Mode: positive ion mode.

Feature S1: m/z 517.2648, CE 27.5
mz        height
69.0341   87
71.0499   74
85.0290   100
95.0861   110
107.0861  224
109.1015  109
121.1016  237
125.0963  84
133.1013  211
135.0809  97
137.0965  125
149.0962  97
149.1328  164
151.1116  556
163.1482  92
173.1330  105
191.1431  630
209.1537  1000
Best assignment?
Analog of Salvionoside B (CC1=CC(=O)CC(C)(C)C1C=CC(C)OC1OC(CO)C(O)C(O)C1OC1OCC(O)(CO)C1O); mass difference +14.0157, +CH2. 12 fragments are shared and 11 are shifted. That gives C25H40O11 ([M+H]+). Probably one more CH2 (methylated form or homolog); the site is not known. The link is tentative.
Peaks:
  69.0341 C4H5O+
  95.0861 C7H11+
  107.0861 C8H11+
  109.1015 C8H13+
  121.1016 C9H13+
  133.1013 C10H13+
  135.0809 C9H11O+
  137.0965 C9H13O+
  149.0962 C10H13O+
  149.1328 C11H17+
  151.1116 C10H15O+
  163.1482 C12H19+
  173.1330 C13H17+
  191.1431 C13H19O+
  209.1537 C13H21O2+

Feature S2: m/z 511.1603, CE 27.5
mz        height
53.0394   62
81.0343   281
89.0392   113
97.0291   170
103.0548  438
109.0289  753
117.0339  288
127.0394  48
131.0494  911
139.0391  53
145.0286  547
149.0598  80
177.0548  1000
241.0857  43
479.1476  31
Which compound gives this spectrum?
The ion is C27H27O10+. Class: Cinnamic acids and derivatives. (p = 0.93).
Peaks:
  53.0394 C4H5+
  81.0343 C5H5O+
  89.0392 C7H5+
  97.0291 C5H5O2+
  103.0548 C8H7+
  109.0289 C6H5O2+
  117.0339 C8H5O+
  127.0394 C6H7O3+
  131.0494 C9H7O+
  139.0391 C7H7O3+
  145.0286 C9H5O2+
  149.0598 C9H9O2+
  177.0548 C10H9O3+
  241.0857 C15H13O3+

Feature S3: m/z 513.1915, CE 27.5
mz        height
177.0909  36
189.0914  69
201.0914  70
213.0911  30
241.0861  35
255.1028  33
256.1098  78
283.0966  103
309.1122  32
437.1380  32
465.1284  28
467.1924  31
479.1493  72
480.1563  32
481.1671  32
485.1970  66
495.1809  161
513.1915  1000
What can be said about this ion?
Best ion formula, uncertain: C31H29O7+. (p = 0.81).
Peaks:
  177.0909 C11H13O2+
  189.0914 C12H13O2+
  201.0914 C13H13O2+
  213.0911 C14H13O2+
  241.0861 C15H13O3+
  255.1028 C16H15O3+
  256.1098 C16H16O3+•
  283.0966 C17H15O4+
  309.1122 C19H17O4+
  479.1493 C30H23O6+
  481.1671 C30H25O6+
  485.1970 C30H29O6+
  495.1809 C31H27O6+
  513.1915 C31H29O7+ (precursor)

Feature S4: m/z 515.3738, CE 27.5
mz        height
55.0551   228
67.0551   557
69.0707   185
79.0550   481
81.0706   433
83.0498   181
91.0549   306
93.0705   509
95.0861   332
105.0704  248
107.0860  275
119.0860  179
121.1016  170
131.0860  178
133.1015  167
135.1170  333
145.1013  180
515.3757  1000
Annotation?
The ion is C32H51O5+. (p = 0.99).
Peaks:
  55.0551 C4H7+
  67.0551 C5H7+
  69.0707 C5H9+
  79.0550 C6H7+
  81.0706 C6H9+
  83.0498 C5H7O+
  91.0549 C7H7+
  93.0705 C7H9+
  95.0861 C7H11+
  105.0704 C8H9+
  107.0860 C8H11+
  119.0860 C9H11+
  121.1016 C9H13+
  131.0860 C10H11+
  133.1015 C10H13+
  135.1170 C10H15+
  145.1013 C11H13+
  515.3757 C32H51O5+ (precursor)

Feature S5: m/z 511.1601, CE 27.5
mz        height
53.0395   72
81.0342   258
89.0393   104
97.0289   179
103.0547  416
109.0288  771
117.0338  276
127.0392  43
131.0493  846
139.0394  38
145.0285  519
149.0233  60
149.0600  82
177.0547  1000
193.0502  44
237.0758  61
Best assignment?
The ion is C27H27O10+. Class: Cinnamic acids and derivatives. (p = 0.93).
Peaks:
  53.0395 C4H5+
  81.0342 C5H5O+
  89.0393 C7H5+
  97.0289 C5H5O2+
  103.0547 C8H7+
  109.0288 C6H5O2+
  117.0338 C8H5O+
  127.0392 C6H7O3+
  131.0493 C9H7O+
  145.0285 C9H5O2+
  149.0233 C8H5O3+
  149.0600 C9H9O2+
  177.0547 C10H9O3+
  193.0502 C10H9O4+
  237.0758 C12H13O5+

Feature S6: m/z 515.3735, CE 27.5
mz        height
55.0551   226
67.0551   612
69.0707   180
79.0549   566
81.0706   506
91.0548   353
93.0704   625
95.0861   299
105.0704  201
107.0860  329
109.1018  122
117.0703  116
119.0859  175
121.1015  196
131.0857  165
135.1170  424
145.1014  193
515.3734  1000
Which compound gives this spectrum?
The ion is C32H51O5+. (p = 0.99).
Peaks:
  55.0551 C4H7+
  67.0551 C5H7+
  69.0707 C5H9+
  79.0549 C6H7+
  81.0706 C6H9+
  91.0548 C7H7+
  93.0704 C7H9+
  95.0861 C7H11+
  105.0704 C8H9+
  107.0860 C8H11+
  109.1018 C8H13+
  117.0703 C9H9+
  119.0859 C9H11+
  121.1015 C9H13+
  131.0857 C10H11+
  135.1170 C10H15+
  145.1014 C11H13+
  515.3734 C32H51O5+ (precursor)

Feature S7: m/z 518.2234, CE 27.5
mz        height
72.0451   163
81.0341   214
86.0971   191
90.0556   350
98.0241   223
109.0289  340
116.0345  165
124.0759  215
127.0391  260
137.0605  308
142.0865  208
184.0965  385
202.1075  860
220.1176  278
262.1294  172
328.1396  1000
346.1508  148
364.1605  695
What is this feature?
The ion is C23H36NO12+. (p = 0.99).
Peaks:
  72.0451 C3H6NO+
  81.0341 C5H5O+
  86.0971 C5H12N+
  90.0556 C3H8NO2+
  98.0241 C4H4NO2+
  109.0289 C6H5O2+
  116.0345 C4H6NO3+
  124.0759 C7H10NO+
  127.0391 C6H7O3+
  137.0605 C8H9O2+
  142.0865 C7H12NO2+
  184.0965 C9H14NO3+
  202.1075 C9H16NO4+
  220.1176 C9H18NO5+
  262.1294 C11H20NO6+
  328.1396 C15H22NO7+
  346.1508 C15H24NO8+
  364.1605 C15H26NO9+

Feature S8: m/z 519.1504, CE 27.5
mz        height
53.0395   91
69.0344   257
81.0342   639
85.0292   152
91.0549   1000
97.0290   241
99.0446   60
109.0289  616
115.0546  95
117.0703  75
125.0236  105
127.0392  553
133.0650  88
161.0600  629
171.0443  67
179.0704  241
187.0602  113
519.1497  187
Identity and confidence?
The ion is C25H27O12+. (p = 0.96).
Peaks:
  53.0395 C4H5+
  69.0344 C4H5O+
  81.0342 C5H5O+
  85.0292 C4H5O2+
  91.0549 C7H7+
  97.0290 C5H5O2+
  99.0446 C5H7O2+
  109.0289 C6H5O2+
  115.0546 C9H7+
  117.0703 C9H9+
  125.0236 C6H5O3+
  127.0392 C6H7O3+
  133.0650 C9H9O+
  161.0600 C10H9O2+
  171.0443 C11H7O2+
  179.0704 C10H11O3+
  187.0602 C8H11O5+
  519.1497 C25H27O12+ (precursor)

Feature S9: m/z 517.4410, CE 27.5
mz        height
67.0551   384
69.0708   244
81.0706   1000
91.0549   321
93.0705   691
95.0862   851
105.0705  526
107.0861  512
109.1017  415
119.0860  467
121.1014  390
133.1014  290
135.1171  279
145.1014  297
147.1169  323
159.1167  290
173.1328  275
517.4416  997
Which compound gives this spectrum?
Precursor ion composition C37H57O+; no structure assigned.
Peaks:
  67.0551 C5H7+
  69.0708 C5H9+
  81.0706 C6H9+
  91.0549 C7H7+
  93.0705 C7H9+
  95.0862 C7H11+
  105.0705 C8H9+
  107.0861 C8H11+
  109.1017 C8H13+
  119.0860 C9H11+
  121.1014 C9H13+
  133.1014 C10H13+
  135.1171 C10H15+
  145.1014 C11H13+
  147.1169 C11H15+
  159.1167 C12H15+
  173.1328 C13H17+
  517.4416 C37H57O+ (precursor)

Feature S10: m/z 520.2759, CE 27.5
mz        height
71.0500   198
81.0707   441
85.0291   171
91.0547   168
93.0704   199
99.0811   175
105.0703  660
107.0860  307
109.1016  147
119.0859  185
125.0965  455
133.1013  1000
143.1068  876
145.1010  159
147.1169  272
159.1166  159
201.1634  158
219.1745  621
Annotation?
Ion C24H42NO11+, likely [M+NH4]+ of C24H38O11; structure open. (p = 0.96).
Peaks:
  71.0500 C4H7O+
  81.0707 C6H9+
  85.0291 C4H5O2+
  91.0547 C7H7+
  93.0704 C7H9+
  99.0811 C6H11O+
  105.0703 C8H9+
  107.0860 C8H11+
  109.1016 C8H13+
  119.0859 C9H11+
  125.0965 C8H13O+
  133.1013 C10H13+
  143.1068 C8H15O2+
  145.1010 C11H13+
  147.1169 C11H15+
  159.1166 C12H15+
  201.1634 C15H21+
  219.1745 C15H23O+

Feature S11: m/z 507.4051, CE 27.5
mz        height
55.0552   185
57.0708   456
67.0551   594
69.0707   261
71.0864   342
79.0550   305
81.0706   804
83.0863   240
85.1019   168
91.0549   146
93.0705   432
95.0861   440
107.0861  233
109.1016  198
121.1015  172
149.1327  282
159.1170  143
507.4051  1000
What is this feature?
Best ion formula, uncertain: C31H55O5+.
Peaks:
  55.0552 C4H7+
  57.0708 C4H9+
  67.0551 C5H7+
  69.0707 C5H9+
  71.0864 C5H11+
  79.0550 C6H7+
  81.0706 C6H9+
  83.0863 C6H11+
  85.1019 C6H13+
  91.0549 C7H7+
  93.0705 C7H9+
  95.0861 C7H11+
  107.0861 C8H11+
  109.1016 C8H13+
  121.1015 C9H13+
  149.1327 C11H17+
  159.1170 C12H15+
  507.4051 C31H55O5+ (precursor)

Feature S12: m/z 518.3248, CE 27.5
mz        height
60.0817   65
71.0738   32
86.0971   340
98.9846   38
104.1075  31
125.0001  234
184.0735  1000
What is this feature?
Lipid: LPC 18:3 (C26H48NO7P, [M+H]+). The chain is known only by its carbons and double bonds.
Peaks:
  60.0817 C3H10N+
  86.0971 C5H12N+
  125.0001 C2H6O4P+
  184.0735 C5H15NO4P+

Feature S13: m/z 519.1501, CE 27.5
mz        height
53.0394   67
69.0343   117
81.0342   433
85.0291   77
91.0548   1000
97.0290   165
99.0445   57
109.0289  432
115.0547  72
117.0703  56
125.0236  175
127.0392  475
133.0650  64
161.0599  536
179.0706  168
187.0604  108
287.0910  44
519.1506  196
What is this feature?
The ion is C25H27O12+. (p = 0.96).
Peaks:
  53.0394 C4H5+
  69.0343 C4H5O+
  81.0342 C5H5O+
  85.0291 C4H5O2+
  91.0548 C7H7+
  97.0290 C5H5O2+
  99.0445 C5H7O2+
  109.0289 C6H5O2+
  115.0547 C9H7+
  117.0703 C9H9+
  125.0236 C6H5O3+
  127.0392 C6H7O3+
  133.0650 C9H9O+
  161.0599 C10H9O2+
  179.0706 C10H11O3+
  187.0604 C8H11O5+
  519.1506 C25H27O12+ (precursor)

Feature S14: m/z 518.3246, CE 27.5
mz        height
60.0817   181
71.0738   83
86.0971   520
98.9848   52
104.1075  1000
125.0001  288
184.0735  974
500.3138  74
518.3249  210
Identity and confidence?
Fragments are those of a lysophosphatidylcholine. Mass fits LPC 18:3, C26H48NO7P, as [M+H]+. Double-bond position and branching are not determined.
Peaks:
  60.0817 C3H10N+
  86.0971 C5H12N+
  98.9848 H4O4P+
  104.1075 C5H14NO+
  125.0001 C2H6O4P+
  184.0735 C5H15NO4P+
  500.3138 C26H47NO6P+
  518.3249 C26H49NO7P+ (precursor)

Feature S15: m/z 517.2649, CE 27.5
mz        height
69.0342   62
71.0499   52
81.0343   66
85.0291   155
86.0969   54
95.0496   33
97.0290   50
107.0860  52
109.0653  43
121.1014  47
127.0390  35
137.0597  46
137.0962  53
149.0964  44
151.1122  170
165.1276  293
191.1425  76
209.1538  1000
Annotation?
Ion C25H41O11+, likely [M+H]+ of C25H40O11; structure open. Class: Fatty Acyls. (p = 0.92).
Peaks:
  69.0342 C4H5O+
  71.0499 C4H7O+
  81.0343 C5H5O+
  85.0291 C4H5O2+
  97.0290 C5H5O2+
  107.0860 C8H11+
  109.0653 C7H9O+
  121.1014 C9H13+
  137.0597 C8H9O2+
  137.0962 C9H13O+
  149.0964 C10H13O+
  151.1122 C10H15O+
  165.1276 C11H17O+
  209.1538 C13H21O2+

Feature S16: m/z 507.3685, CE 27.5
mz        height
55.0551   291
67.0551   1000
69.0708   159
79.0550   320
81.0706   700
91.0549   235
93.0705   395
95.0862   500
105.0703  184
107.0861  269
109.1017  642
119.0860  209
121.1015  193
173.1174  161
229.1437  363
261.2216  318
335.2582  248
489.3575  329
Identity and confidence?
The ion is C30H51O6+. (p = 0.99).
Peaks:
  55.0551 C4H7+
  67.0551 C5H7+
  69.0708 C5H9+
  79.0550 C6H7+
  81.0706 C6H9+
  91.0549 C7H7+
  93.0705 C7H9+
  95.0862 C7H11+
  105.0703 C8H9+
  107.0861 C8H11+
  109.1017 C8H13+
  119.0860 C9H11+
  121.1015 C9H13+
  173.1174 C9H17O3+
  229.1437 C12H21O4+
  261.2216 C18H29O+
  335.2582 C21H35O3+
  489.3575 C30H49O5+

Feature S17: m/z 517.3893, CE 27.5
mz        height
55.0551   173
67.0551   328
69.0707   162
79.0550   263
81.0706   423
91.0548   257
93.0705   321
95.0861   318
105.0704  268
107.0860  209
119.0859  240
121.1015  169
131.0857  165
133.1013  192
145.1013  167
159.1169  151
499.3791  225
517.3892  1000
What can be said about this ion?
The ion is C32H53O5+. (p = 0.98).
Peaks:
  55.0551 C4H7+
  67.0551 C5H7+
  69.0707 C5H9+
  79.0550 C6H7+
  81.0706 C6H9+
  91.0548 C7H7+
  93.0705 C7H9+
  95.0861 C7H11+
  105.0704 C8H9+
  107.0860 C8H11+
  119.0859 C9H11+
  121.1015 C9H13+
  131.0857 C10H11+
  133.1013 C10H13+
  145.1013 C11H13+
  159.1169 C12H15+
  499.3791 C32H51O4+
  517.3892 C32H53O5+ (precursor)

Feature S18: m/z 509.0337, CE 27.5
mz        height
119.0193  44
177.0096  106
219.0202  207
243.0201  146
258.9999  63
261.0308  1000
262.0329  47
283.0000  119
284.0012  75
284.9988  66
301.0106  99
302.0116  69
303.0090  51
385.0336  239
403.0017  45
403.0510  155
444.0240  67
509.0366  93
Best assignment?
Unassigned.

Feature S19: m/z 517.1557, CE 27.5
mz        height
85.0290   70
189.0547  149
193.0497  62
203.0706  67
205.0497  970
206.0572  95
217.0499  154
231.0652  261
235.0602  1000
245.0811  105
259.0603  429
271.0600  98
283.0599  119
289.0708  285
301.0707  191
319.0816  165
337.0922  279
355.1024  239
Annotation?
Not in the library, but it fragments like a known compound (O=c1ccc2c(O)c(C3OC(CO)C(O)C(O)C3O)c(O)c(OC3OC(CO)C(O)C(O)C3O)c2o1) offset by -1.9793 = +CH2 -O. (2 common, 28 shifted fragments) So [M+H]+ of C22H28O14. Treat the relationship as a lead only.
Peaks:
  189.0547 C11H9O3+
  193.0497 C10H9O4+
  203.0706 C12H11O3+
  205.0497 C11H9O4+
  217.0499 C12H9O4+
  231.0652 C13H11O4+
  235.0602 C12H11O5+
  245.0811 C14H13O4+
  259.0603 C14H11O5+
  283.0599 C16H11O5+
  289.0708 C15H13O6+
  319.0816 C16H15O7+
  337.0922 C16H17O8+
  355.1024 C16H19O9+

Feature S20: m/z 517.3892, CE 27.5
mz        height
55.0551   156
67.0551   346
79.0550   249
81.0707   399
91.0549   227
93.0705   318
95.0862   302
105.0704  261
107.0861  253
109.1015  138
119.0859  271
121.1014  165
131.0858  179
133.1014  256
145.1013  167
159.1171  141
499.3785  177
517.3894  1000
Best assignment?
The ion is C32H53O5+. (p = 0.98).
Peaks:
  55.0551 C4H7+
  67.0551 C5H7+
  79.0550 C6H7+
  81.0707 C6H9+
  91.0549 C7H7+
  93.0705 C7H9+
  95.0862 C7H11+
  105.0704 C8H9+
  107.0861 C8H11+
  109.1015 C8H13+
  119.0859 C9H11+
  121.1014 C9H13+
  131.0858 C10H11+
  133.1014 C10H13+
  145.1013 C11H13+
  159.1171 C12H15+
  499.3785 C32H51O4+
  517.3894 C32H53O5+ (precursor)

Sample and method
Species named by the depositors: Arundina graminifolia
Instrument: Q Exactive
Study: Reference metabolome of Arundina graminifolia, several tissues, redundant spectra removed
